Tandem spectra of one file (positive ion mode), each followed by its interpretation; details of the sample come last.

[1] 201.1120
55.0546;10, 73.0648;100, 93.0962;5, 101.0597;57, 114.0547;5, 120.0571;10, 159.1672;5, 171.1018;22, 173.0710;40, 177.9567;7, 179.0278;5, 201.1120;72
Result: Fragments: 171.1018 C9H15O3+, 101.0597 C5H9O2+, 73.0648 C4H9O+, 55.0546 C4H7+. Ion formula C10H17O4+; adduct and structure open. RT = 592 s

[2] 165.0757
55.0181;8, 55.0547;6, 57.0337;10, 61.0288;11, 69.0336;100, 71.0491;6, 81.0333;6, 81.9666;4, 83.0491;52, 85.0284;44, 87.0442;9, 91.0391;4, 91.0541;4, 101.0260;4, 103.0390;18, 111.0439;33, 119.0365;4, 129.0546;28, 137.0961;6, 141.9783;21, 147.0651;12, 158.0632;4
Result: Assigned ions: 85.0284 C4H5O2+, 83.0491 C5H7O+, 69.0336 C4H5O+. Ion formula C6H13O5+; adduct and structure open. RT = 604 s.
Structure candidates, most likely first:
- Mannitol, OCC(O)C(O)C(O)C(O)CO as [M+H-H2O]+: 30%
- 1,5-anhydro-glucitol, OCC1OCC(O)C(O)C1O as [M+H]+: 8%
- 2-(hydroxymethyl)pentane-1,2,3,4,5-pentol, OCC(O)C(O)C(O)(CO)CO as [M+H-H2O]+: 4%
- OCC(O)C(O)C(O)CC(O)O as [M+H-H2O]+ (in silico): 3%
- something else: 55%

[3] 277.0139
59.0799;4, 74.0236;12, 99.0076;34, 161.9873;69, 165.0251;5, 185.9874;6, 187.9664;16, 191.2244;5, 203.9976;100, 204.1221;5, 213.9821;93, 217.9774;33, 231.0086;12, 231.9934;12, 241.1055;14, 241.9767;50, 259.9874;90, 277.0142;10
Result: Assigned ions: 259.9874 C10H8Cl2NO3+, 213.9821 C9H6Cl2NO+, 203.9976 C8H8Cl2NO+, 161.9873 C6H6Cl2N+. Likely formula C10H10Cl2N2O3 ([M+H]+, ion C10H11Cl2N2O3+). Class: Organooxygen compounds. RT = 608 s.
Structure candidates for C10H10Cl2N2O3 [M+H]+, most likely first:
- Nc1cc(Cl)c(Cl)cc1C(=O)CC(N)C(=O)O (in silico): 6%
- Nc1c(Cl)cc(Cl)cc1C(=O)CC(N)C(=O)O (in silico): 6%
- something else: 88%

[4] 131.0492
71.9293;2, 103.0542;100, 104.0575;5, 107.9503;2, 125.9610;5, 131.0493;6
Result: Ion formula C9H7O+; adduct and structure open. RT = 613 s.
Structure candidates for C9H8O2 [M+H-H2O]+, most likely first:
- Cinnamic acid, O=C(O)C=Cc1ccccc1: 30%
- something else: 70%

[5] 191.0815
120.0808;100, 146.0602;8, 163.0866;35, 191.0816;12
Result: Best ion formula, uncertain: C10H11N2O2+. This ion alone may not settle the call. RT = 613 s

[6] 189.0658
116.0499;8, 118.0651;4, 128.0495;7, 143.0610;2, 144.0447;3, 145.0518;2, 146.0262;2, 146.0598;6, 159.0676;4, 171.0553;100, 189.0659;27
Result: Main product ions: 171.0553 C10H7N2O+, 146.0598 C9H8NO+, 128.0495 C9H6N+, 116.0499 C8H6N+. Likely formula C10H8N2O2 ([M+H]+, ion C10H9N2O2+). RT = 623 s

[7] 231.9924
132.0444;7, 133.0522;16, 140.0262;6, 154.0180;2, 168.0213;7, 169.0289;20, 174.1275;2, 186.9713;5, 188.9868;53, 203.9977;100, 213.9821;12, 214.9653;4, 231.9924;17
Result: Fragments: 213.9821 C9H6Cl2NO+, 203.9977 C8H8Cl2NO+, 188.9868 C8H7Cl2O+. Ion formula C9H8Cl2NO2+; adduct and structure open. RT = 626 s

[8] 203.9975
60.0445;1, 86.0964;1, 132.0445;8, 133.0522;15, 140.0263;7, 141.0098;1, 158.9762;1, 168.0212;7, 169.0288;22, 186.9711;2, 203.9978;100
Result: Ion formula C8H8Cl2NO+; adduct and structure open. RT = 626 s.
Structure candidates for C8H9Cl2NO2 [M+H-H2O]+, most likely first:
- NCC(O)c1cc(Cl)c(O)c(Cl)c1 (in silico): 15%
- 4-(2-amino-1-hydroxyethyl)-3,5-dichlorophenol, NCC(O)c1c(Cl)cc(O)cc1Cl: 7%
- something else: 78%

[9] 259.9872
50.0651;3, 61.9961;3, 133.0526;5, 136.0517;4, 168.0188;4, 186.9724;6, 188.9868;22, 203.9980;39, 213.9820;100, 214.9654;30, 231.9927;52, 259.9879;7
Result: Peaks explained: 231.9927 C9H8Cl2NO2+, 214.9654 C9H5Cl2O2+, 213.9820 C9H6Cl2NO+, 203.9980 C8H8Cl2NO+, 188.9868 C8H7Cl2O+. Ion formula C10H8Cl2NO3+; adduct and structure open. Class: Carboxylic acids and derivatives. RT = 627 s

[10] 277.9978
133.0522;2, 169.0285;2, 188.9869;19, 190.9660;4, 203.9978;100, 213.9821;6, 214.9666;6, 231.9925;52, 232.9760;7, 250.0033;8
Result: Assigned ions: 250.0033 C9H10Cl2NO3+, 232.9760 C9H7Cl2O3+, 231.9925 C9H8Cl2NO2+, 214.9666 C9H5Cl2O2+, 203.9978 C8H8Cl2NO+, 188.9869 C8H7Cl2O+. Likely formula C10H9Cl2NO4 ([M+H]+, ion C10H10Cl2NO4+). RT = 629 s.
Structure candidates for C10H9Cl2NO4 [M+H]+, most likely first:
- O=CNC(Cc1cc(Cl)c(O)c(Cl)c1)C(=O)O (in silico): 21%
- something else: 79%

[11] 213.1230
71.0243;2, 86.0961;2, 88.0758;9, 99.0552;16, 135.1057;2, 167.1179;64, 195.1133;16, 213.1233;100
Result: Fragment formulas: 195.1133 C10H15N2O2+, 167.1179 C9H15N2O+, 99.0552 C4H7N2O+, 88.0758 C4H10NO+. Likely formula C10H16N2O3 ([M+H]+, ion C10H17N2O3+). RT = 631 s

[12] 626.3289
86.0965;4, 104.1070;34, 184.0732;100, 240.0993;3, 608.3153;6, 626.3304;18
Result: Fragments: 184.0732 C5H15NO4P+, 104.1070 C5H14NO+, 86.0965 C5H12N+. Likely formula C28H52NO12P ([M+H]+, ion C28H53NO12P+). RT = 636 s

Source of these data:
Source: Homo sapiens
This injection: method: LC-MS/MS positive, data-dependent MS2 setting IE1; material: serum
Dataset: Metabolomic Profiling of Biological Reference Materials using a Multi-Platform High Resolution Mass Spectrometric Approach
